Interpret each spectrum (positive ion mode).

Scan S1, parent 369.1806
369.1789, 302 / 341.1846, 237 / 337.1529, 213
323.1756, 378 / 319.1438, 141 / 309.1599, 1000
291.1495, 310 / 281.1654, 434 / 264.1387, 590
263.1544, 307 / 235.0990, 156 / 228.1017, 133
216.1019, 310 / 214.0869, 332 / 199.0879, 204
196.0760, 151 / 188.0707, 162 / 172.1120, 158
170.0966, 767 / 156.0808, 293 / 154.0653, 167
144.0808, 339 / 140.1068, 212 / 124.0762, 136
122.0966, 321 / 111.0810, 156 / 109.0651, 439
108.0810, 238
C21H25N2O4+; most likely C21H24N2O4 as [M+H]+. No structure assigned. tR 7.6 min.
Peak assignments: 108.0810: C7H10N+ | 109.0651: C7H9O+ | 111.0810: C7H11O+ | 122.0966: C8H12N+ | 124.0762: C7H10NO+ | 140.1068: C8H14NO+ | 144.0808: C10H10N+ | 154.0653: C11H8N+ | 156.0808: C11H10N+ | 170.0966: C12H12N+ | 172.1120: C12H14N+ | 188.0707: C11H10NO2+ | 196.0760: C13H10NO+ | 199.0879: C12H11N2O+ | 214.0869: C13H12NO2+ | 216.1019: C13H14NO2+ | 228.1017: C14H14NO2+ | 235.0990: C16H13NO+• | 263.1544: C18H19N2+ | 264.1387: C18H18NO+ | 281.1654: C18H21N2O+ | 291.1495: C19H19N2O+ | 309.1599: C19H21N2O2+ | 319.1438: C20H19N2O2+ | 323.1756: C20H23N2O2+ | 369.1789: C21H25N2O4+ (precursor)
Chance of each structure for C21H24N2O4 [M+H]+: COC(=O)C12CCC34CCCN(C=O)C3C1(CC(=O)C4)c1ccccc1N2 11% | something else 89%

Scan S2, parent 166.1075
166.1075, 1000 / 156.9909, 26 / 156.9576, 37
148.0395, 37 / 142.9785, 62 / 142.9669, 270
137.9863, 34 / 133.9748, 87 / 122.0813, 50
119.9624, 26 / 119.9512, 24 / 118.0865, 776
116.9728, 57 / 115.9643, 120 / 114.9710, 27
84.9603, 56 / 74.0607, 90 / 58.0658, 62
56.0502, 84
The ion is C6H16NO4+. tR 7.8 min.
Peak assignments: 56.0502: C3H6N+ | 58.0658: C3H8N+ | 74.0607: C3H8NO+ | 118.0865: C5H12NO2+ | 122.0813: C4H12NO3+ | 166.1075: C6H16NO4+ (precursor)
Chance of each structure for C6H15NO4 [M+H]+: 2-hydroxy-N,N-bis(2-hydroxyethyl)ethanamine oxide, [O-][N+](CCO)(CCO)CCO 48% | something else 52%

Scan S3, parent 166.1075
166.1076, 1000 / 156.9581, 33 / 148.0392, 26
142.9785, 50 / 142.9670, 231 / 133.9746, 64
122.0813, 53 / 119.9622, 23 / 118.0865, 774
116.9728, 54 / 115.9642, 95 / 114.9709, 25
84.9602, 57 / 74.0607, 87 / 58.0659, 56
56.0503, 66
The ion is C6H16NO4+. tR 8.0 min.
Peak assignments: 56.0503: C3H6N+ | 58.0659: C3H8N+ | 74.0607: C3H8NO+ | 118.0865: C5H12NO2+ | 122.0813: C4H12NO3+ | 166.1076: C6H16NO4+ (precursor)
Chance of each structure for C6H15NO4 [M+H]+: 2-hydroxy-N,N-bis(2-hydroxyethyl)ethanamine oxide, [O-][N+](CCO)(CCO)CCO 48% | something else 52%

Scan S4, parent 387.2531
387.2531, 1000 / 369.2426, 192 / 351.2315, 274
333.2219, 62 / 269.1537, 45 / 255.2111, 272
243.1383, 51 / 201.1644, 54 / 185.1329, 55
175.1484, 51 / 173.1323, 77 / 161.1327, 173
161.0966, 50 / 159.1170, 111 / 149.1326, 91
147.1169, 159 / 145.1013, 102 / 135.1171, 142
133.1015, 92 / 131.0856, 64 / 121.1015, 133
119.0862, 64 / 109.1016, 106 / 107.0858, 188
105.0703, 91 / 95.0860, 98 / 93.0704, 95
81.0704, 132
Putatively Bufalin (C24H34O4, [M+H]+): CC12CCC(O)CC1CCC1C2CCC2(C)C(c3ccc(=O)oc3)CCC12O. tR 8.0 min.
Peak assignments: 81.0704: C6H9+ | 93.0704: C7H9+ | 95.0860: C7H11+ | 105.0703: C8H9+ | 107.0858: C8H11+ | 109.1016: C8H13+ | 119.0862: C9H11+ | 121.1015: C9H13+ | 131.0856: C10H11+ | 133.1015: C10H13+ | 135.1171: C10H15+ | 145.1013: C11H13+ | 147.1169: C11H15+ | 149.1326: C11H17+ | 159.1170: C12H15+ | 161.0966: C11H13O+ | 161.1327: C12H17+ | 173.1323: C13H17+ | 175.1484: C13H19+ | 185.1329: C14H17+ | 201.1644: C15H21+ | 243.1383: C16H19O2+ | 255.2111: C19H27+ | 269.1537: C18H21O2+ | 333.2219: C24H29O+ | 351.2315: C24H31O2+ | 369.2426: C24H33O3+ | 387.2531: C24H35O4+ (precursor)

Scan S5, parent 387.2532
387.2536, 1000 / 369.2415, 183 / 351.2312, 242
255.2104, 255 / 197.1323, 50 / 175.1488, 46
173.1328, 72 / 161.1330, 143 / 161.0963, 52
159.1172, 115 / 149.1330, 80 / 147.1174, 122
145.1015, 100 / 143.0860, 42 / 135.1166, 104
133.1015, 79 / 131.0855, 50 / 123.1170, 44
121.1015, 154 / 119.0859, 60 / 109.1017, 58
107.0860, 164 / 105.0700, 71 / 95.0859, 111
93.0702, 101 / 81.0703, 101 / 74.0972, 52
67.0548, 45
Bufalin, C24H34O4, [M+H]+, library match (level 2). SMILES CC12CCC(O)CC1CCC1C2CCC2(C)C(c3ccc(=O)oc3)CCC12O. (Steroids and steroid derivatives). tR 8.1 min.
Peak assignments: 67.0548: C5H7+ | 81.0703: C6H9+ | 93.0702: C7H9+ | 95.0859: C7H11+ | 105.0700: C8H9+ | 107.0860: C8H11+ | 109.1017: C8H13+ | 119.0859: C9H11+ | 121.1015: C9H13+ | 131.0855: C10H11+ | 133.1015: C10H13+ | 135.1166: C10H15+ | 143.0860: C11H11+ | 145.1015: C11H13+ | 147.1174: C11H15+ | 149.1330: C11H17+ | 159.1172: C12H15+ | 161.0963: C11H13O+ | 161.1330: C12H17+ | 173.1328: C13H17+ | 175.1488: C13H19+ | 197.1323: C15H17+ | 255.2104: C19H27+ | 387.2536: C24H35O4+ (precursor)

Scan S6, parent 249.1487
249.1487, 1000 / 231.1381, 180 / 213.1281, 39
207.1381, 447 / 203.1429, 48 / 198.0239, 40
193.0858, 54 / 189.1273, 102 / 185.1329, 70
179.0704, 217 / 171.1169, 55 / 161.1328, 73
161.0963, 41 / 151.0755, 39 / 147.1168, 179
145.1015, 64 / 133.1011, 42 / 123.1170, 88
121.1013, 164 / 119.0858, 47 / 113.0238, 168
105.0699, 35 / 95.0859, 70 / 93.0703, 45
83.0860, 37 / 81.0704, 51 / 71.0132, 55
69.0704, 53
The ion is C15H21O3+. tR 8.2 min.
Peak assignments: 69.0704: C5H9+ | 71.0132: C3H3O2+ | 81.0704: C6H9+ | 83.0860: C6H11+ | 93.0703: C7H9+ | 95.0859: C7H11+ | 105.0699: C8H9+ | 113.0238: C5H5O3+ | 119.0858: C9H11+ | 121.1013: C9H13+ | 123.1170: C9H15+ | 133.1011: C10H13+ | 145.1015: C11H13+ | 147.1168: C11H15+ | 151.0755: C9H11O2+ | 161.0963: C11H13O+ | 161.1328: C12H17+ | 171.1169: C13H15+ | 179.0704: C10H11O3+ | 185.1329: C14H17+ | 189.1273: C13H17O+ | 193.0858: C11H13O3+ | 203.1429: C14H19O+ | 207.1381: C13H19O2+ | 213.1281: C15H17O+ | 231.1381: C15H19O2+ | 249.1487: C15H21O3+ (precursor)

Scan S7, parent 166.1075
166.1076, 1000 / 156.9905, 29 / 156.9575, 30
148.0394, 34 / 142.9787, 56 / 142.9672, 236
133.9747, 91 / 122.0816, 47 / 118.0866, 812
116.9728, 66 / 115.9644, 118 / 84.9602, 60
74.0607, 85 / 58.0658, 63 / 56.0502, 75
The ion is C6H16NO4+. tR 8.2 min.
Peak assignments: 56.0502: C3H6N+ | 58.0658: C3H8N+ | 74.0607: C3H8NO+ | 118.0866: C5H12NO2+ | 122.0816: C4H12NO3+ | 166.1076: C6H16NO4+ (precursor)
Chance of each structure for C6H15NO4 [M+H]+: 2-hydroxy-N,N-bis(2-hydroxyethyl)ethanamine oxide, [O-][N+](CCO)(CCO)CCO 48% | something else 52%

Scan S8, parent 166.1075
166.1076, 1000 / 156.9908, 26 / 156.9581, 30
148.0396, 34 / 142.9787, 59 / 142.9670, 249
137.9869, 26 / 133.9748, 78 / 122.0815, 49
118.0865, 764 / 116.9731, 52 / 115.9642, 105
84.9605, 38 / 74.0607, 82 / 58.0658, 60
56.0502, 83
The ion is C6H16NO4+. tR 8.3 min.
Peak assignments: 56.0502: C3H6N+ | 58.0658: C3H8N+ | 74.0607: C3H8NO+ | 118.0865: C5H12NO2+ | 122.0815: C4H12NO3+ | 166.1076: C6H16NO4+ (precursor)
Chance of each structure for C6H15NO4 [M+H]+: 2-hydroxy-N,N-bis(2-hydroxyethyl)ethanamine oxide, [O-][N+](CCO)(CCO)CCO 48% | something else 52%

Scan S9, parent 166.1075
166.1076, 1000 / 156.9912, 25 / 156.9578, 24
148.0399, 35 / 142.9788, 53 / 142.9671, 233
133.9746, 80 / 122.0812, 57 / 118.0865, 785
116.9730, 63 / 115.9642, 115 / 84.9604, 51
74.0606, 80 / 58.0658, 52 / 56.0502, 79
The ion is C6H16NO4+. tR 8.4 min.
Peak assignments: 56.0502: C3H6N+ | 58.0658: C3H8N+ | 74.0606: C3H8NO+ | 118.0865: C5H12NO2+ | 122.0812: C4H12NO3+ | 166.1076: C6H16NO4+ (precursor)
Chance of each structure for C6H15NO4 [M+H]+: 2-hydroxy-N,N-bis(2-hydroxyethyl)ethanamine oxide, [O-][N+](CCO)(CCO)CCO 48% | something else 52%

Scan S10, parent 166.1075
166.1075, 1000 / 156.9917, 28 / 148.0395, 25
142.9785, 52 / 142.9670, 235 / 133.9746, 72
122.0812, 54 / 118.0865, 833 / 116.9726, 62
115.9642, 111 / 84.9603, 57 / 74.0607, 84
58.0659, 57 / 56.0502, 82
The ion is C6H16NO4+. tR 8.6 min.
Peak assignments: 56.0502: C3H6N+ | 58.0659: C3H8N+ | 74.0607: C3H8NO+ | 118.0865: C5H12NO2+ | 122.0812: C4H12NO3+ | 166.1075: C6H16NO4+ (precursor)
Chance of each structure for C6H15NO4 [M+H]+: 2-hydroxy-N,N-bis(2-hydroxyethyl)ethanamine oxide, [O-][N+](CCO)(CCO)CCO 48% | something else 52%

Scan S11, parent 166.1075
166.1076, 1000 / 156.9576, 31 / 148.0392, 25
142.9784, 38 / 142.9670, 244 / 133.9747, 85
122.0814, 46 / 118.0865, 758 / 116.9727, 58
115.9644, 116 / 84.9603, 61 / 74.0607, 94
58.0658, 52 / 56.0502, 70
The ion is C6H16NO4+. tR 8.7 min.
Peak assignments: 56.0502: C3H6N+ | 58.0658: C3H8N+ | 74.0607: C3H8NO+ | 118.0865: C5H12NO2+ | 122.0814: C4H12NO3+ | 166.1076: C6H16NO4+ (precursor)
Chance of each structure for C6H15NO4 [M+H]+: 2-hydroxy-N,N-bis(2-hydroxyethyl)ethanamine oxide, [O-][N+](CCO)(CCO)CCO 48% | something else 52%

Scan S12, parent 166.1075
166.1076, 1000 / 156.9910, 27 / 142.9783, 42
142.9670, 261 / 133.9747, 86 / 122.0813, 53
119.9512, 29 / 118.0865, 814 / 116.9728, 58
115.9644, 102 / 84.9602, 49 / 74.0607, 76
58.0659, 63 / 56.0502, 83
The ion is C6H16NO4+. tR 8.8 min.
Peak assignments: 56.0502: C3H6N+ | 58.0659: C3H8N+ | 74.0607: C3H8NO+ | 118.0865: C5H12NO2+ | 122.0813: C4H12NO3+ | 166.1076: C6H16NO4+ (precursor)
Chance of each structure for C6H15NO4 [M+H]+: 2-hydroxy-N,N-bis(2-hydroxyethyl)ethanamine oxide, [O-][N+](CCO)(CCO)CCO 48% | something else 52%

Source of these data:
Mass spectrometer: Q Exactive HF
Preparation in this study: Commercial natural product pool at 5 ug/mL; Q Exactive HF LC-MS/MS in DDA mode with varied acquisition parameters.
Material: commercial natural products pool
Dose: 5 ug/mL
Method: DDA, AGC target 5E5
Project: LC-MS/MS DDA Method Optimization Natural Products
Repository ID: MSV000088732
